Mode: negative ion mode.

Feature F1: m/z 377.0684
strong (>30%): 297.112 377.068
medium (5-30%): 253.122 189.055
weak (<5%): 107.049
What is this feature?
Likely formula C18H18O7S ([M-H]-, ion C18H17O7S-). RT 64 s. Energy setting: 30.
Chance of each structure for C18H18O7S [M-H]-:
- Enterolactone 3''-sulfate, O=C1OCC(Cc2cccc(OS(=O)(=O)O)c2)C1Cc1cccc(O)c1: 22%
- Enterolactone 3'-sulfate, O=C1OCC(Cc2cccc(O)c2)C1Cc1cccc(OS(=O)(=O)O)c1: 22%
- not listed: 56%
Fragment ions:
- m/z 107.049 C7H7O-
- m/z 189.055 C11H9O3-
- m/z 253.122 C17H17O2-
- m/z 297.112 C18H17O4- (SO3 lost)
- m/z 377.068 precursor

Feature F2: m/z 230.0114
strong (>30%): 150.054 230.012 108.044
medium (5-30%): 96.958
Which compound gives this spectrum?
Likely formula C8H9NO5S ([M-H]-, ion C8H8NO5S-). RT 62 s. Energy setting: 30.
Chance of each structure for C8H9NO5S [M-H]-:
- (3-acetamidophenyl) hydrogen sulfate, CC(=O)Nc1cccc(OS(=O)(=O)O)c1: 10%
- Captan SO3, O=C1N=C(OS(=O)(=O)O)C2CC=CCC12: 6%
- NC(=O)Cc1cccc(OS(=O)(=O)O)c1 (in silico): 5%
- not listed: 79%
Fragment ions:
- m/z 96.958 HO4S-
- m/z 108.044 C6H6NO-
- m/z 150.054 C8H8NO2- (SO3 lost)
- m/z 230.012 precursor

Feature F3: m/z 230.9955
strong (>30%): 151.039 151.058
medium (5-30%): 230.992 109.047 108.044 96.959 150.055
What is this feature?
Likely formula C8H8O6S ([M-H]-, ion C8H7O6S-). RT 62 s. Energy setting: 30.
Fragment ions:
- m/z 96.959 HO4S-
- m/z 151.039 C8H7O3- (SO3 lost)

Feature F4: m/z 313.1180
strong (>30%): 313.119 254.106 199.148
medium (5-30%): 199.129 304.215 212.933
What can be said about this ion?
Unknown. RT 70 s. Energy setting: 30.

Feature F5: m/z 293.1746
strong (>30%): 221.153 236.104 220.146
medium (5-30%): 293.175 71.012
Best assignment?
Likely formula C17H26O4 ([M-H]-, ion C17H25O4-). RT 71 s. Energy setting: 30.
Chance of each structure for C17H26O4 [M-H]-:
- CC(C)(C)C1=CC(O)(CCC(=O)O)C=C(C(C)(C)C)C1=O: 37%
- CCOC(=O)C1=CC(O)(C(C)(C)C)C(=O)C(C(C)(C)C)=C1: 4%
- (3,5-ditert-butyl-4-hydroxyphenyl) 3-hydroxypropanoate, CC(C)(C)c1cc(OC(=O)CCO)cc(C(C)(C)C)c1O: 4%
- not listed: 55%
Fragment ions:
- m/z 71.012 C3H3O2-
- m/z 220.146 C14H20O2-•
- m/z 221.153 C14H21O2- (C3H4O2 lost)
- m/z 236.104 C13H16O4-•
- m/z 293.175 precursor

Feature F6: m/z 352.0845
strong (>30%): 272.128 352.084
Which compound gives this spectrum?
Likely formula C16H19NO6S ([M-H]-, ion C16H18NO6S-). RT 64 s. Energy setting: 30.
Fragment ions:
- m/z 272.128 C16H18NO3- (SO3 lost)
- m/z 352.084 precursor

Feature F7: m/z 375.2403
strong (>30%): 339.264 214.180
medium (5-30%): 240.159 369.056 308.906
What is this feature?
Likely formula C19H36N2O3 ([M+Cl]-, ion C19H36ClN2O3-). RT 73 s. Energy setting: 30.
Chance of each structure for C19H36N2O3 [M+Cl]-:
- CUDA (internal standard), O=C(O)CCCCCCCCCCCNC(=O)NC1CCCCC1: 8%
- CCC=CCCNC(=O)NCCCCCCCCCCCC(=O)O (in silico): 3%
- not listed: 89%
Fragment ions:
- m/z 214.180 C12H24NO2-
- m/z 240.159 C13H22NO3-
- m/z 339.264 C19H35N2O3- (HCl lost)

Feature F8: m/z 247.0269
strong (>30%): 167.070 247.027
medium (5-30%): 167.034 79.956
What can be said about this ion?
Likely formula C9H12O6S ([M-H]-, ion C9H11O6S-). Likely class: Organic sulfuric acids and derivatives. RT 73 s. Energy setting: 30.
Fragment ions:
- m/z 167.034 C8H7O4- (CH4O2S lost)
- m/z 167.070 C9H11O3- (SO3 lost)
- m/z 247.027 precursor

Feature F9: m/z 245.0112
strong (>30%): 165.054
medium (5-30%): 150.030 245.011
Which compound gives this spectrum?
Likely formula C9H10O6S ([M-H]-, ion C9H9O6S-). RT 63 s. Energy setting: 30.
Chance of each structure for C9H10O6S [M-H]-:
- COc1cc(C(C)=O)ccc1OS(=O)(=O)O (in silico): 13%
- Paeonol sulfate, COc1ccc(C(C)=O)c(OS(=O)(=O)O)c1: 8%
- not listed: 79%
Fragment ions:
- m/z 150.030 C8H6O3-•
- m/z 165.054 C9H9O3- (SO3 lost)
- m/z 245.011 precursor

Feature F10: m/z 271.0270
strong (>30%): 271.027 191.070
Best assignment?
Likely formula C11H12O6S ([M-H]-, ion C11H11O6S-). RT 68 s. Energy setting: 30.
Chance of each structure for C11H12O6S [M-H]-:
- 5-(4'-Hydroxyphenyl)-gamma-valerolactone 4'-sulfate, O=C1CCC(Cc2ccc(OS(=O)(=O)O)cc2)O1: 15%
- 5-(Hydroxyphenyl)-gamma-valerolactone-O-sulphate, O=C1CCC(Cc2cccc(OS(=O)(=O)O)c2)O1: 3%
- not listed: 82%
Fragment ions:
- m/z 191.070 C11H11O3- (SO3 lost)
- m/z 271.027 precursor

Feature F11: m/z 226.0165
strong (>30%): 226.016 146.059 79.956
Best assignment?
Likely formula C9H9NO4S ([M-H]-, ion C9H8NO4S-). RT 64 s. Energy setting: 30.
Chance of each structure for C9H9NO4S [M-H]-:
- phenyl(prop-2-enoyl)sulfamic acid, C=CC(=O)N(c1ccccc1)S(=O)(=O)O: 8%
- Cc1cc(C)c(C#N)c(OS(=O)(=O)O)c1 (in silico): 4%
- N#CCCc1cccc(OS(=O)(=O)O)c1 (in silico): 3%
- not listed: 85%
Fragment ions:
- m/z 146.059 C9H8NO- (SO3 lost)
- m/z 226.016 precursor

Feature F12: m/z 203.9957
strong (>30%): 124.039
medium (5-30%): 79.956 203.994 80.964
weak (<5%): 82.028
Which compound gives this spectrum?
Likely formula C6H7NO5S ([M-H]-, ion C6H6NO5S-). Likely class: Organic sulfuric acids and derivatives. RT 72 s. Energy setting: 30.
Chance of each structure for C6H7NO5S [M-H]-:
- (3-amino-5-hydroxyphenyl) hydrogen sulfate, Nc1cc(O)cc(OS(=O)(=O)O)c1: 10%
- not listed: 90%
Fragment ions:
- m/z 80.964 HO3S-
- m/z 82.028 C4H4NO-
- m/z 124.039 C6H6NO2- (SO3 lost)
- m/z 203.994 precursor

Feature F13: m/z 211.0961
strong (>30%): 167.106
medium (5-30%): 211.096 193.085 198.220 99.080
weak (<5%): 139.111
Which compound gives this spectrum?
Tentative composition C11H15O4-. RT 66 s. Energy setting: 30.
Chance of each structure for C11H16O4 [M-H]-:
- Methylenolactocin, C=C1C(=O)OC(CCCCC)C1C(=O)O: 16%
- 4-pentyl-3,3a,4,6a-tetrahydrofuro[2,3-c]furan-2,6-dione, CCCCCC1OC(=O)C2OC(=O)CC12: 7%
- not listed: 77%
Fragment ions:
- m/z 99.080 C6H11O-
- m/z 139.111 C9H15O- (C2O3 lost)
- m/z 167.106 C10H15O2- (CO2 lost)
- m/z 193.085 C11H13O3- (H2O lost)
- m/z 211.096 precursor

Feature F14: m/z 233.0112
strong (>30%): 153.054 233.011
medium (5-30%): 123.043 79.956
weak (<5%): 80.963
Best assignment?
Likely formula C8H10O6S ([M-H]-, ion C8H9O6S-). Likely class: Organic sulfuric acids and derivatives. RT 77 s. Energy setting: 30.
Chance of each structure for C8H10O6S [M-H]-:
- Hydroxy Tyrosol 4-Sulfate, O=S(=O)(O)Oc1ccc(CCO)cc1O: 9%
- Hydroxytyrosol 3'-sulfate, O=S(=O)(O)Oc1cc(CCO)ccc1O: 6%
- not listed: 85%
Fragment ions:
- m/z 80.963 HO3S-
- m/z 123.043 C7H7O2-
- m/z 153.054 C8H9O3- (SO3 lost)
- m/z 233.011 precursor

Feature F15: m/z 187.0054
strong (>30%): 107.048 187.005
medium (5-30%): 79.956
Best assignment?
Likely formula C7H8O4S ([M-H]-, ion C7H7O4S-). Likely class: Organic sulfuric acids and derivatives. RT 64 s. Energy setting: 30.
Chance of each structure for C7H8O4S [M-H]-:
- p-Cresol sulfate, Cc1ccc(OS(=O)(=O)O)cc1: 31%
- (3-methylphenyl) hydrogen sulfate, Cc1cccc(OS(=O)(=O)O)c1: 10%
- o-cresol sulfate, Cc1ccccc1OS(=O)(=O)O: 8%
- not listed: 51%
Fragment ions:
- m/z 107.048 C7H7O- (SO3 lost)
- m/z 187.005 precursor

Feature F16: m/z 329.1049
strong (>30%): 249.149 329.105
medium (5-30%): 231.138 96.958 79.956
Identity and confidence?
Likely formula C15H22O6S ([M-H]-, ion C15H21O6S-). RT 73 s. Energy setting: 30.
Fragment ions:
- m/z 96.958 HO4S-
- m/z 231.138 C15H19O2- (H2O4S lost)
- m/z 249.149 C15H21O3- (SO3 lost)
- m/z 329.105 precursor

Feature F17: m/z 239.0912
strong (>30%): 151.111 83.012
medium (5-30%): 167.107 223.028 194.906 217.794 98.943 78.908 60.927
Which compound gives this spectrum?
Likely formula C12H16O5 ([M-H]-, ion C12H15O5-). RT 67 s. Energy setting: 30.
Fragment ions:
- m/z 83.012 C4H3O2-
- m/z 151.111 C10H15O- (C2O4 lost)
- m/z 167.107 C10H15O2- (C2O3 lost)

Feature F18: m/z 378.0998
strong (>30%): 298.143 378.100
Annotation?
Likely formula C18H21NO6S ([M-H]-, ion C18H20NO6S-). RT 61 s. Energy setting: 30.
Fragment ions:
- m/z 298.143 C18H20NO3- (SO3 lost)
- m/z 378.100 precursor

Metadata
Species: Homo sapiens
Instrument: Thermo Q Exactive Plus Orbitrap
Method: HILIC, negative mode
Time: time point 18
Material: jejunum lumen supernatant
Run details: factor: Time point 18
Study: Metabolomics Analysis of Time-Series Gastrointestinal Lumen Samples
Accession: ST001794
